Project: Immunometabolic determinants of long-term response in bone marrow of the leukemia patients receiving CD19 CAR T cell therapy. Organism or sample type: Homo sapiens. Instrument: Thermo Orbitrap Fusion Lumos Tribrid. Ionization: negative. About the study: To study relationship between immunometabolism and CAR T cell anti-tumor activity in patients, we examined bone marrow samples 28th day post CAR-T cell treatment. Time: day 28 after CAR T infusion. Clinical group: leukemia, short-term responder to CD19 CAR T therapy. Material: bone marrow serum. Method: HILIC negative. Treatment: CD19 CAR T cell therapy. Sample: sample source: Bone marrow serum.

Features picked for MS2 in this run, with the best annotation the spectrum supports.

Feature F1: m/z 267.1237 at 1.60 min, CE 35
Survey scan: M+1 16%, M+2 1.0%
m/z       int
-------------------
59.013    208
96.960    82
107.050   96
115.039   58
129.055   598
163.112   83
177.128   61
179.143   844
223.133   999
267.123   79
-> C14H19O5-; most likely C14H20O5 as [M-H]-. No structure assigned.
Fragment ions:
- 59.013: C2H3O2-
- 107.050: C7H7O- (C7H12O4 lost)
- 115.039: C5H7O3- (C9H12O2 lost)
- 129.055: C6H9O3- (C8H10O2 lost)
- 163.112: C11H15O- (C3H4O4 lost)
- 177.128: C12H17O- (C2H2O4 lost)
- 179.143: C12H19O- (C2O4 lost)
- 223.133: C13H19O3- (CO2 lost)
- 267.123: precursor
Structure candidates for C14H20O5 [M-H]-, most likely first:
- CCCCCc1oc(CCC(=O)O)c(C(=O)O)c1C: 0.43
- 2-(2-carboxyethyl)-4,5-dipropylfuran-3-carboxylic acid, CCCc1oc(CCC(=O)O)c(C(=O)O)c1CCC: 0.04
- other: 0.53

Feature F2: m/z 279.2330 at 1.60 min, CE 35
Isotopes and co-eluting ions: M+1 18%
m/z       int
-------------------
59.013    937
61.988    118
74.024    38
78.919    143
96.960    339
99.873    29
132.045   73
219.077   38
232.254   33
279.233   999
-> Composition C18H31O2-; not identified further.
Fragment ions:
- 59.013: C2H3O2-
- 279.233: precursor

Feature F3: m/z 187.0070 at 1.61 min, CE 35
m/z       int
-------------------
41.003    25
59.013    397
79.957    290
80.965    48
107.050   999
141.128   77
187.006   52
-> C7H7O4S-; most likely C7H8O4S as [M-H]-. No structure assigned.
Fragment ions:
- 59.013: C2H3O2- (C5H4O2S lost)
- 80.965: HO3S- (C7H6O lost)
- 107.050: C7H7O- (SO3 lost)
- 187.006: precursor
Structure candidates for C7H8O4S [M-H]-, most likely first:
- p-Cresol sulfate, Cc1ccc(OS(=O)(=O)O)cc1: 0.46
- o-cresol sulfate, Cc1ccccc1OS(=O)(=O)O: 0.05
- other: 0.49

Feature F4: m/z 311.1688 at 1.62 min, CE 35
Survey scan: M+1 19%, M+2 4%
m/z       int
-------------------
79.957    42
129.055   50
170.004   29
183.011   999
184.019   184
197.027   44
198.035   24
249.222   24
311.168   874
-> C17H27O3S-; most likely C17H28O3S as [M-H]-. No structure assigned.
Fragment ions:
- 129.055: C6H9O3- (C11H18S lost)
- 183.011: C8H7O3S- (C9H20 lost)
- 184.019: C8H8O3S-•
- 197.027: C9H9O3S- (C8H18 lost)
- 311.168: precursor
Structure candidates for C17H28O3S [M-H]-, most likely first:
- 4-undecan-3-ylbenzenesulfonic acid, CCCCCCCCC(CC)c1ccc(S(=O)(=O)O)cc1: 0.13
- 4-undecan-6-ylbenzenesulfonic acid, CCCCCC(CCCCC)c1ccc(S(=O)(=O)O)cc1: 0.11
- C11-LAS, CCCCCCC(CCCC)c1ccc(S(=O)(=O)O)cc1: 0.07
- 4-undecan-2-ylbenzenesulfonic acid, CCCCCCCCCC(C)c1ccc(S(=O)(=O)O)cc1: 0.07
- other: 0.62

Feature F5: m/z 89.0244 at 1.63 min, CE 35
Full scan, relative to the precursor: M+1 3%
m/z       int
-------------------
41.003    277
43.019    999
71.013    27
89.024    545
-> Composition C3H5O3-; not identified further.
Fragment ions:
- 41.003: C2HO- (CH4O2 lost)
- 43.019: C2H3O- (CH2O2 lost)
- 89.024: precursor

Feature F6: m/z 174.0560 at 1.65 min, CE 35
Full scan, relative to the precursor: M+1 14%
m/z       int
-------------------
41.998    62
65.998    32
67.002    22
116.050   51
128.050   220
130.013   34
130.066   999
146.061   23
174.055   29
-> Composition C10H8NO2-; not identified further.
Fragment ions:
- 41.998: CNO- (C9H8O lost)
- 116.050: C8H6N- (C2H2O2 lost)
- 128.050: C9H6N- (CH2O2 lost)
- 130.066: C9H8N- (CO2 lost)
- 174.055: precursor

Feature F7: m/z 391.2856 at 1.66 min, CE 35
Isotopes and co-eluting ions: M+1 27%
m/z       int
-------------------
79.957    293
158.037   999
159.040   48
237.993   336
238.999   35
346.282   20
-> Composition C24H39O4-; not identified further.
Fragment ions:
- 158.037: C10H6O2-•

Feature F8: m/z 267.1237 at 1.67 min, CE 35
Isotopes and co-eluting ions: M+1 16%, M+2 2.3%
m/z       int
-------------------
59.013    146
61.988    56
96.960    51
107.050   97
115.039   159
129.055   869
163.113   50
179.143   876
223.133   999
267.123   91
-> C14H19O5-; most likely C14H20O5 as [M-H]-. No structure assigned.
Fragment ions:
- 59.013: C2H3O2-
- 107.050: C7H7O- (C7H12O4 lost)
- 115.039: C5H7O3- (C9H12O2 lost)
- 129.055: C6H9O3- (C8H10O2 lost)
- 163.113: C11H15O- (C3H4O4 lost)
- 179.143: C12H19O- (C2O4 lost)
- 223.133: C13H19O3- (CO2 lost)
- 267.123: precursor
Structure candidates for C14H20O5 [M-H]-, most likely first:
- CCCCCc1oc(CCC(=O)O)c(C(=O)O)c1C: 0.43
- 2-(2-carboxyethyl)-4,5-dipropylfuran-3-carboxylic acid, CCCc1oc(CCC(=O)O)c(C(=O)O)c1CCC: 0.04
- other: 0.53

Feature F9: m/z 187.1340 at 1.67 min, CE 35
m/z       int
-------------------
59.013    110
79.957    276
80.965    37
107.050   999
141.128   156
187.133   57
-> Composition C10H19O3-; not identified further.
Fragment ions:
- 59.013: C2H3O2- (C8H16O lost)
- 107.050: C7H7O- (C3H12O2 lost)
- 141.128: C9H17O- (CH2O2 lost)
- 187.133: precursor

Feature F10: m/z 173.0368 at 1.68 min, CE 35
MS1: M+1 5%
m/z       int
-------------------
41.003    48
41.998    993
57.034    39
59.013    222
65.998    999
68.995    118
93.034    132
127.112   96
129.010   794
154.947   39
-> C6H6FN2O3-; most likely C6H7FN2O3 as [M-H]-. No structure assigned. Likely class: Diazines.
Fragment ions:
- 41.003: C2HO- (C4H5FN2O2 lost)
- 41.998: CNO- (C5H6FNO2 lost)
- 59.013: C2H3O2- (C4H3FN2O lost)
- 65.998: C3NO- (C3H6FNO2 lost)
- 93.034: C6H5O- (HFN2O2 lost)
- 129.010: C4H2FN2O2- (C2H4O lost)
Structure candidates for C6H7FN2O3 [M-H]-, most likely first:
- CC(O)n1cc(F)c(=O)[nH]c1=O (in silico): 0.13
- 5-fluoro-1-(2-hydroxyethyl)pyrimidine-2,4-dione, O=c1[nH]c(=O)n(CCO)cc1F: 0.12
- O=c1[nH]c(OCCO)ncc1F (in silico): 0.03
- other: 0.72

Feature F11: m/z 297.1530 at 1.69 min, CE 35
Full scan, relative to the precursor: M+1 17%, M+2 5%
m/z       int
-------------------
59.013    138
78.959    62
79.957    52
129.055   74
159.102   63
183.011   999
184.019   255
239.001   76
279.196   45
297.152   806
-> C16H25O3S-; most likely C16H26O3S as [M-H]-. No structure assigned.
Fragment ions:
- 59.013: C2H3O2-
- 129.055: C6H9O3- (C10H16S lost)
- 159.102: C8H15O3- (C8H10S lost)
- 183.011: C8H7O3S- (C8H18 lost)
- 184.019: C8H8O3S-•
- 297.152: precursor
Structure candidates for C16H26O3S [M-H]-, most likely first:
- 4-decan-3-ylbenzenesulfonic acid, CCCCCCCC(CC)c1ccc(S(=O)(=O)O)cc1: 0.11
- 4-decan-2-ylbenzenesulfonic acid, CCCCCCCCC(C)c1ccc(S(=O)(=O)O)cc1: 0.07
- 4-decylbenzenesulfonic acid, CCCCCCCCCCc1ccc(S(=O)(=O)O)cc1: 0.05
- 4-decan-5-ylbenzenesulfonic acid, CCCCCC(CCCC)c1ccc(S(=O)(=O)O)cc1: 0.04
- C10-LAS, CCCCCCC(CCC)c1ccc(S(=O)(=O)O)cc1: 0.04
- other: 0.69

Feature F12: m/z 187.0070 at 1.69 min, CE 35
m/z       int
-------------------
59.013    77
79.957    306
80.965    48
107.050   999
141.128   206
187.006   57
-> C7H7O4S-; most likely C7H8O4S as [M-H]-. No structure assigned.
Fragment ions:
- 59.013: C2H3O2- (C5H4O2S lost)
- 80.965: HO3S- (C7H6O lost)
- 107.050: C7H7O- (SO3 lost)
- 187.006: precursor
Structure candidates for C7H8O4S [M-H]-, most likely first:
- p-Cresol sulfate, Cc1ccc(OS(=O)(=O)O)cc1: 0.47
- o-cresol sulfate, Cc1ccccc1OS(=O)(=O)O: 0.05
- other: 0.48

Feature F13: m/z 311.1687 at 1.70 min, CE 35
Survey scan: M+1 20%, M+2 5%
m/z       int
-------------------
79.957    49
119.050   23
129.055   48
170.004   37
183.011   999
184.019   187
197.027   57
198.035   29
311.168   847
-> C17H27O3S-; most likely C17H28O3S as [M-H]-. No structure assigned.
Fragment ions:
- 129.055: C6H9O3- (C11H18S lost)
- 183.011: C8H7O3S- (C9H20 lost)
- 184.019: C8H8O3S-•
- 197.027: C9H9O3S- (C8H18 lost)
- 311.168: precursor
Structure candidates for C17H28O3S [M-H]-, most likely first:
- 4-undecan-3-ylbenzenesulfonic acid, CCCCCCCCC(CC)c1ccc(S(=O)(=O)O)cc1: 0.13
- 4-undecan-6-ylbenzenesulfonic acid, CCCCCC(CCCCC)c1ccc(S(=O)(=O)O)cc1: 0.11
- C11-LAS, CCCCCCC(CCCC)c1ccc(S(=O)(=O)O)cc1: 0.07
- 4-undecan-2-ylbenzenesulfonic acid, CCCCCCCCCC(C)c1ccc(S(=O)(=O)O)cc1: 0.07
- other: 0.62

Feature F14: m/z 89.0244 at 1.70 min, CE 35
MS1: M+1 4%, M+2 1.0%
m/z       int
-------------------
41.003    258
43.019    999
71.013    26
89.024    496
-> Composition C3H5O3-; not identified further.
Fragment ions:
- 41.003: C2HO- (CH4O2 lost)
- 43.019: C2H3O- (CH2O2 lost)
- 89.024: precursor

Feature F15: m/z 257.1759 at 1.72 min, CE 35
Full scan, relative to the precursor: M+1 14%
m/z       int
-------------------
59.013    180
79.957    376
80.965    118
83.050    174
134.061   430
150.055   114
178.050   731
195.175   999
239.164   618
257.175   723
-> C14H25O4-; most likely C14H26O4 as [M-H]-. No structure assigned.
Fragment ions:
- 59.013: C2H3O2- (C12H22O2 lost)
- 83.050: C5H7O- (C9H18O3 lost)
- 195.175: C13H23O- (CH2O3 lost)
- 239.164: C14H23O3- (H2O lost)
- 257.175: precursor
Structure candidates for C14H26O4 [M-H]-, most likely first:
- Tetradecanedioic acid, O=C(O)CCCCCCCCCCCCC(=O)O: 0.12
- other: 0.88

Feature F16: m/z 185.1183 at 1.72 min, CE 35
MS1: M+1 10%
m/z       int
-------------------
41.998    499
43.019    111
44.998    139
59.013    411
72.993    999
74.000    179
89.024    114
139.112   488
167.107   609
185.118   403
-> Composition C10H17O3-; not identified further.
Fragment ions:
- 43.019: C2H3O- (C8H14O2 lost)
- 44.998: CHO2- (C9H16O lost)
- 59.013: C2H3O2- (C8H14O lost)
- 72.993: C2HO3- (C8H16 lost)
- 89.024: C3H5O3- (C7H12 lost)
- 139.112: C9H15O- (CH2O2 lost)
- 167.107: C10H15O2- (H2O lost)
- 185.118: precursor

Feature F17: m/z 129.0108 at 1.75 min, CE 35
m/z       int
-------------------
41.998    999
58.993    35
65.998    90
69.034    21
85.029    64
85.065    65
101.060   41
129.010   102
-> [M-H]- of C4H3FN2O2: 5-Fluorouracil, O=c1[nH]cc(F)c(=O)[nH]1.
Fragment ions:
- 41.998: CNO- cyanate
- 65.998: C3NO- (CH2FNO lost)
- 129.010: precursor

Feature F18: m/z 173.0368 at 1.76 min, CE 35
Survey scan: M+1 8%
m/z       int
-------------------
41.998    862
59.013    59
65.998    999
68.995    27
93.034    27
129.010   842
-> C6H6FN2O3-; most likely C6H7FN2O3 as [M-H]-. No structure assigned. Likely class: Diazines.
Fragment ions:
- 41.998: CNO- (C5H6FNO2 lost)
- 59.013: C2H3O2- (C4H3FN2O lost)
- 65.998: C3NO- (C3H6FNO2 lost)
- 129.010: C4H2FN2O2- (C2H4O lost)
Structure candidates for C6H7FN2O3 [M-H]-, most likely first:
- CC(O)n1cc(F)c(=O)[nH]c1=O (in silico): 0.13
- 5-fluoro-1-(2-hydroxyethyl)pyrimidine-2,4-dione, O=c1[nH]c(=O)n(CCO)cc1F: 0.12
- O=c1[nH]c(OCCO)ncc1F (in silico): 0.03
- other: 0.72

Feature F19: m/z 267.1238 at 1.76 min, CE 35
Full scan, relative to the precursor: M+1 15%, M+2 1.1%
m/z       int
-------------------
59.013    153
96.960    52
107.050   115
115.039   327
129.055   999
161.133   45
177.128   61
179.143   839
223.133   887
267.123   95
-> C14H19O5-; most likely C14H20O5 as [M-H]-. No structure assigned.
Fragment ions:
- 59.013: C2H3O2-
- 107.050: C7H7O- (C7H12O4 lost)
- 115.039: C5H7O3- (C9H12O2 lost)
- 129.055: C6H9O3- (C8H10O2 lost)
- 161.133: C12H17- (C2H2O5 lost)
- 177.128: C12H17O- (C2H2O4 lost)
- 179.143: C12H19O- (C2O4 lost)
- 223.133: C13H19O3- (CO2 lost)
- 267.123: precursor
Structure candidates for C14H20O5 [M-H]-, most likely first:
- CCCCCc1oc(CCC(=O)O)c(C(=O)O)c1C: 0.43
- 2-(2-carboxyethyl)-4,5-dipropylfuran-3-carboxylic acid, CCCc1oc(CCC(=O)O)c(C(=O)O)c1CCC: 0.04
- other: 0.53

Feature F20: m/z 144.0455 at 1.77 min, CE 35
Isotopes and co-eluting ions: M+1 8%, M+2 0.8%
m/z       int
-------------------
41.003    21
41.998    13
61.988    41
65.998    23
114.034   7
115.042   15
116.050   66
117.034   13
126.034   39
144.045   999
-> Composition C9H6NO-; not identified further.
Fragment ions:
- 41.003: C2HO- (C7H5N lost)
- 41.998: CNO- (C8H6 lost)
- 65.998: C3NO- (C6H6 lost)
- 115.042: C8H5N-•
- 116.050: C8H6N- (CO lost)
- 117.034: C8H5O- (HCN lost)
- 144.045: precursor

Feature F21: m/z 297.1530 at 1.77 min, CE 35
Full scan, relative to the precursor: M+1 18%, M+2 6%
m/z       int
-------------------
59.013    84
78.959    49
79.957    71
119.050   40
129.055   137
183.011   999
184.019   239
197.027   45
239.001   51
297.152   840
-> C16H25O3S-; most likely C16H26O3S as [M-H]-. No structure assigned.
Fragment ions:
- 59.013: C2H3O2-
- 119.050: C8H7O- (C8H18O2S lost)
- 129.055: C6H9O3- (C10H16S lost)
- 183.011: C8H7O3S- (C8H18 lost)
- 184.019: C8H8O3S-•
- 197.027: C9H9O3S- (C7H16 lost)
- 297.152: precursor
Structure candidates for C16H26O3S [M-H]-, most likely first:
- 4-decan-3-ylbenzenesulfonic acid, CCCCCCCC(CC)c1ccc(S(=O)(=O)O)cc1: 0.11
- 4-decan-2-ylbenzenesulfonic acid, CCCCCCCCC(C)c1ccc(S(=O)(=O)O)cc1: 0.07
- 4-decylbenzenesulfonic acid, CCCCCCCCCCc1ccc(S(=O)(=O)O)cc1: 0.05
- 4-decan-5-ylbenzenesulfonic acid, CCCCCC(CCCC)c1ccc(S(=O)(=O)O)cc1: 0.04
- C10-LAS, CCCCCCC(CCC)c1ccc(S(=O)(=O)O)cc1: 0.04
- other: 0.69

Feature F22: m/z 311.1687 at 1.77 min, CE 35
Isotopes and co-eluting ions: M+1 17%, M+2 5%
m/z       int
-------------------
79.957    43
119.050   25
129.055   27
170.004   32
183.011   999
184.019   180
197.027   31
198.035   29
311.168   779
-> C17H27O3S-; most likely C17H28O3S as [M-H]-. No structure assigned.
Fragment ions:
- 183.011: C8H7O3S- (C9H20 lost)
- 184.019: C8H8O3S-•
- 311.168: precursor
Structure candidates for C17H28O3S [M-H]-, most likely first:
- 4-undecan-3-ylbenzenesulfonic acid, CCCCCCCCC(CC)c1ccc(S(=O)(=O)O)cc1: 0.13
- 4-undecan-6-ylbenzenesulfonic acid, CCCCCC(CCCCC)c1ccc(S(=O)(=O)O)cc1: 0.11
- C11-LAS, CCCCCCC(CCCC)c1ccc(S(=O)(=O)O)cc1: 0.07
- 4-undecan-2-ylbenzenesulfonic acid, CCCCCCCCCC(C)c1ccc(S(=O)(=O)O)cc1: 0.07
- other: 0.62

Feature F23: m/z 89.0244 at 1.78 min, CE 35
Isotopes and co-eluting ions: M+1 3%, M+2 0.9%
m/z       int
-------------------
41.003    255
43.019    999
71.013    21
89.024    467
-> Composition C3H5O3-; not identified further.
Fragment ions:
- 41.003: C2HO- (CH4O2 lost)
- 43.019: C2H3O- (CH2O2 lost)
- 89.024: precursor

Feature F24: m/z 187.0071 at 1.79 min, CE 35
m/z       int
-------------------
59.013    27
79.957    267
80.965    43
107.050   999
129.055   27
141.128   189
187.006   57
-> C7H7O4S-; most likely C7H8O4S as [M-H]-. No structure assigned. Likely class: Organic sulfuric acids and derivatives.
Fragment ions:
- 80.965: HO3S- (C7H6O lost)
- 107.050: C7H7O- (SO3 lost)
- 187.006: precursor
Structure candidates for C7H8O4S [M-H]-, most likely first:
- p-Cresol sulfate, Cc1ccc(OS(=O)(=O)O)cc1: 0.47
- o-cresol sulfate, Cc1ccccc1OS(=O)(=O)O: 0.05
- other: 0.48

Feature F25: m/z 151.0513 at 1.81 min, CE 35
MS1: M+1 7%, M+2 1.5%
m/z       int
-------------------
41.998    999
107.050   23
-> C7H7N2O2-; most likely C7H8N2O2 as [M-H]-. No structure assigned.
Fragment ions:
- 41.998: CNO- (C6H7NO lost)

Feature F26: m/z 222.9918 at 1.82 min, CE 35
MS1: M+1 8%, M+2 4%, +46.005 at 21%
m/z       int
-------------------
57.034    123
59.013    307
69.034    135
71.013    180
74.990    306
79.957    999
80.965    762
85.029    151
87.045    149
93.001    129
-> C6H7O7S-; most likely C6H8O7S as [M-H]-. No structure assigned.
Fragment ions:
- 57.034: C3H5O- (C3H2O6S lost)
- 59.013: C2H3O2- (C4H4O5S lost)
- 69.034: C4H5O- (C2H2O6S lost)
- 71.013: C3H3O2- (C3H4O5S lost)
- 74.990: C2H3OS- (C4H4O6 lost)
- 80.965: HO3S- (C6H6O4 lost)
- 85.029: C4H5O2- (C2H2O5S lost)
- 87.045: C4H7O2- (C2O5S lost)
- 93.001: C2H5O2S- (C4H2O5 lost)

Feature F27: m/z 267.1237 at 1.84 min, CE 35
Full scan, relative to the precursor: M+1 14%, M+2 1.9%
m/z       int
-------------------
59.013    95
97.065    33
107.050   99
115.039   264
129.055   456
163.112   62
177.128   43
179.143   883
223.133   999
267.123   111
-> C14H19O5-; most likely C14H20O5 as [M-H]-. No structure assigned.
Fragment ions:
- 59.013: C2H3O2-
- 107.050: C7H7O- (C7H12O4 lost)
- 115.039: C5H7O3- (C9H12O2 lost)
- 129.055: C6H9O3- (C8H10O2 lost)
- 163.112: C11H15O- (C3H4O4 lost)
- 177.128: C12H17O- (C2H2O4 lost)
- 179.143: C12H19O- (C2O4 lost)
- 223.133: C13H19O3- (CO2 lost)
- 267.123: precursor
Structure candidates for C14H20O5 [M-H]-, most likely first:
- CCCCCc1oc(CCC(=O)O)c(C(=O)O)c1C: 0.43
- 2-(2-carboxyethyl)-4,5-dipropylfuran-3-carboxylic acid, CCCc1oc(CCC(=O)O)c(C(=O)O)c1CCC: 0.04
- other: 0.53

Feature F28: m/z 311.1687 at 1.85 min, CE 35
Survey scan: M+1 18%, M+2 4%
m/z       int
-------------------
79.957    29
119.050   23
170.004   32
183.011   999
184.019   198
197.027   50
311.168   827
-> C17H27O3S-; most likely C17H28O3S as [M-H]-. No structure assigned. Likely class: Benzene and substituted derivatives.
Fragment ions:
- 183.011: C8H7O3S- (C9H20 lost)
- 184.019: C8H8O3S-•
- 197.027: C9H9O3S- (C8H18 lost)
- 311.168: precursor
Structure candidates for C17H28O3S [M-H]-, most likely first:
- 4-undecan-3-ylbenzenesulfonic acid, CCCCCCCCC(CC)c1ccc(S(=O)(=O)O)cc1: 0.13
- 4-undecan-6-ylbenzenesulfonic acid, CCCCCC(CCCCC)c1ccc(S(=O)(=O)O)cc1: 0.11
- C11-LAS, CCCCCCC(CCCC)c1ccc(S(=O)(=O)O)cc1: 0.07
- 4-undecan-2-ylbenzenesulfonic acid, CCCCCCCCCC(C)c1ccc(S(=O)(=O)O)cc1: 0.07
- other: 0.62

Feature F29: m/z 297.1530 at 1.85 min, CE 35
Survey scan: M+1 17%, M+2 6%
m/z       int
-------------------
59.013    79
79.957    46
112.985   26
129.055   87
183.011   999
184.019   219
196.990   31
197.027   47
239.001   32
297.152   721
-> C16H25O3S-; most likely C16H26O3S as [M-H]-. No structure assigned.
Fragment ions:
- 59.013: C2H3O2-
- 129.055: C6H9O3- (C10H16S lost)
- 183.011: C8H7O3S- (C8H18 lost)
- 184.019: C8H8O3S-•
- 197.027: C9H9O3S- (C7H16 lost)
- 297.152: precursor
Structure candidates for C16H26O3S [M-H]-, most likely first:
- 4-decan-3-ylbenzenesulfonic acid, CCCCCCCC(CC)c1ccc(S(=O)(=O)O)cc1: 0.12
- 4-decan-2-ylbenzenesulfonic acid, CCCCCCCCC(C)c1ccc(S(=O)(=O)O)cc1: 0.07
- 4-decylbenzenesulfonic acid, CCCCCCCCCCc1ccc(S(=O)(=O)O)cc1: 0.05
- 4-decan-5-ylbenzenesulfonic acid, CCCCCC(CCCC)c1ccc(S(=O)(=O)O)cc1: 0.04
- C10-LAS, CCCCCCC(CCC)c1ccc(S(=O)(=O)O)cc1: 0.04
- other: 0.68

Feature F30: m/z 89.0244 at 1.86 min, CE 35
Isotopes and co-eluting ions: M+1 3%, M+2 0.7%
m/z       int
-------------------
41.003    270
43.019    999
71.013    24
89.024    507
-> Composition C3H5O3-; not identified further.
Fragment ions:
- 41.003: C2HO- (CH4O2 lost)
- 43.019: C2H3O- (CH2O2 lost)
- 89.024: precursor

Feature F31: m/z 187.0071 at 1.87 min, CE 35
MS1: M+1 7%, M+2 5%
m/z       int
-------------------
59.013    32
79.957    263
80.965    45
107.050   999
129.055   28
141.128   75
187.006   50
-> C7H7O4S-; most likely C7H8O4S as [M-H]-. No structure assigned.
Fragment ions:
- 80.965: HO3S- (C7H6O lost)
- 107.050: C7H7O- (SO3 lost)
- 187.006: precursor
Structure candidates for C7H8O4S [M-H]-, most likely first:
- p-Cresol sulfate, Cc1ccc(OS(=O)(=O)O)cc1: 0.47
- o-cresol sulfate, Cc1ccccc1OS(=O)(=O)O: 0.05
- other: 0.48

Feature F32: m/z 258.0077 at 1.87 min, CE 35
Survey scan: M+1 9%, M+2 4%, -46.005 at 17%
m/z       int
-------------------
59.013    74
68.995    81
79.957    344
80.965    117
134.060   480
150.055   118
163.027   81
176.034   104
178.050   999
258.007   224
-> Composition C9H8NO6S-; not identified further.
Fragment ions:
- 59.013: C2H3O2- (C7H5NO4S lost)
- 80.965: HO3S- (C9H7NO3 lost)
- 134.060: C8H8NO- (CO5S lost)
- 150.055: C8H8NO2- (CO4S lost)
- 176.034: C9H6NO3- (H2O3S lost)
- 178.050: C9H8NO3- (SO3 lost)
- 258.007: precursor

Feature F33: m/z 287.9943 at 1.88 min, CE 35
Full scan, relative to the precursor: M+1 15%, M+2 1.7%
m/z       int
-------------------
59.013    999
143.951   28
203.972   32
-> Unassigned.

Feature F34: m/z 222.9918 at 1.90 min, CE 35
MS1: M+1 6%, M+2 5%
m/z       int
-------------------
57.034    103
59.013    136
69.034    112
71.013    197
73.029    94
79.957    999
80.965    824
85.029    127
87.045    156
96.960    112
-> C6H7O7S-; most likely C6H8O7S as [M-H]-. No structure assigned.
Fragment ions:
- 57.034: C3H5O- (C3H2O6S lost)
- 59.013: C2H3O2- (C4H4O5S lost)
- 69.034: C4H5O- (C2H2O6S lost)
- 71.013: C3H3O2- (C3H4O5S lost)
- 73.029: C3H5O2- (C3H2O5S lost)
- 80.965: HO3S- (C6H6O4 lost)
- 85.029: C4H5O2- (C2H2O5S lost)
- 87.045: C4H7O2- (C2O5S lost)
- 96.960: HO4S- (C6H6O3 lost)

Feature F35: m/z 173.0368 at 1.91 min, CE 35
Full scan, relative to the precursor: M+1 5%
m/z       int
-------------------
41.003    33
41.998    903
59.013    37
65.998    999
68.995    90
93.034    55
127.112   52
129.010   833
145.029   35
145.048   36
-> C6H6FN2O3-; most likely C6H7FN2O3 as [M-H]-. No structure assigned.
Fragment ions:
- 41.998: CNO- (C5H6FNO2 lost)
- 65.998: C3NO- (C3H6FNO2 lost)
- 93.034: C6H5O- (HFN2O2 lost)
- 129.010: C4H2FN2O2- (C2H4O lost)
Structure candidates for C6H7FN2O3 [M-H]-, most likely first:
- CC(O)n1cc(F)c(=O)[nH]c1=O (in silico): 0.13
- 5-fluoro-1-(2-hydroxyethyl)pyrimidine-2,4-dione, O=c1[nH]c(=O)n(CCO)cc1F: 0.12
- O=c1[nH]c(OCCO)ncc1F (in silico): 0.03
- other: 0.72

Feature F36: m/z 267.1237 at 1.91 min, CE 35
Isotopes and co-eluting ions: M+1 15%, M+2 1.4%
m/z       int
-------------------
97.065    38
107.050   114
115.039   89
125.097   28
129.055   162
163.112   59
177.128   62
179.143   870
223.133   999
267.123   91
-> C14H19O5-; most likely C14H20O5 as [M-H]-. No structure assigned.
Fragment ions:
- 107.050: C7H7O- (C7H12O4 lost)
- 115.039: C5H7O3- (C9H12O2 lost)
- 129.055: C6H9O3- (C8H10O2 lost)
- 163.112: C11H15O- (C3H4O4 lost)
- 177.128: C12H17O- (C2H2O4 lost)
- 179.143: C12H19O- (C2O4 lost)
- 223.133: C13H19O3- (CO2 lost)
- 267.123: precursor
Structure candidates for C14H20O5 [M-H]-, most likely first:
- CCCCCc1oc(CCC(=O)O)c(C(=O)O)c1C: 0.43
- 2-(2-carboxyethyl)-4,5-dipropylfuran-3-carboxylic acid, CCCc1oc(CCC(=O)O)c(C(=O)O)c1CCC: 0.04
- other: 0.53

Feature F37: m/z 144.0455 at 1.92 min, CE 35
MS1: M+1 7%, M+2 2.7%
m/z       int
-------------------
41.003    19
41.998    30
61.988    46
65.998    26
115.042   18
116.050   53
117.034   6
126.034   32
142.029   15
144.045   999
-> Composition C9H6NO-; not identified further.
Fragment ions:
- 41.003: C2HO- (C7H5N lost)
- 41.998: CNO- (C8H6 lost)
- 65.998: C3NO- (C6H6 lost)
- 115.042: C8H5N-•
- 116.050: C8H6N- (CO lost)
- 117.034: C8H5O- (HCN lost)
- 144.045: precursor

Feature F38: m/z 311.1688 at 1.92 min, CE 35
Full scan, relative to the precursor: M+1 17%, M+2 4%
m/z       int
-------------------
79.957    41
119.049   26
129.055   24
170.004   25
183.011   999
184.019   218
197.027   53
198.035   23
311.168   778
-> C17H27O3S-; most likely C17H28O3S as [M-H]-. No structure assigned.
Fragment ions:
- 183.011: C8H7O3S- (C9H20 lost)
- 184.019: C8H8O3S-•
- 197.027: C9H9O3S- (C8H18 lost)
- 311.168: precursor
Structure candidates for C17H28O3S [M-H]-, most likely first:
- 4-undecan-3-ylbenzenesulfonic acid, CCCCCCCCC(CC)c1ccc(S(=O)(=O)O)cc1: 0.13
- 4-undecan-6-ylbenzenesulfonic acid, CCCCCC(CCCCC)c1ccc(S(=O)(=O)O)cc1: 0.11
- C11-LAS, CCCCCCC(CCCC)c1ccc(S(=O)(=O)O)cc1: 0.07
- 4-undecan-2-ylbenzenesulfonic acid, CCCCCCCCCC(C)c1ccc(S(=O)(=O)O)cc1: 0.07
- other: 0.62
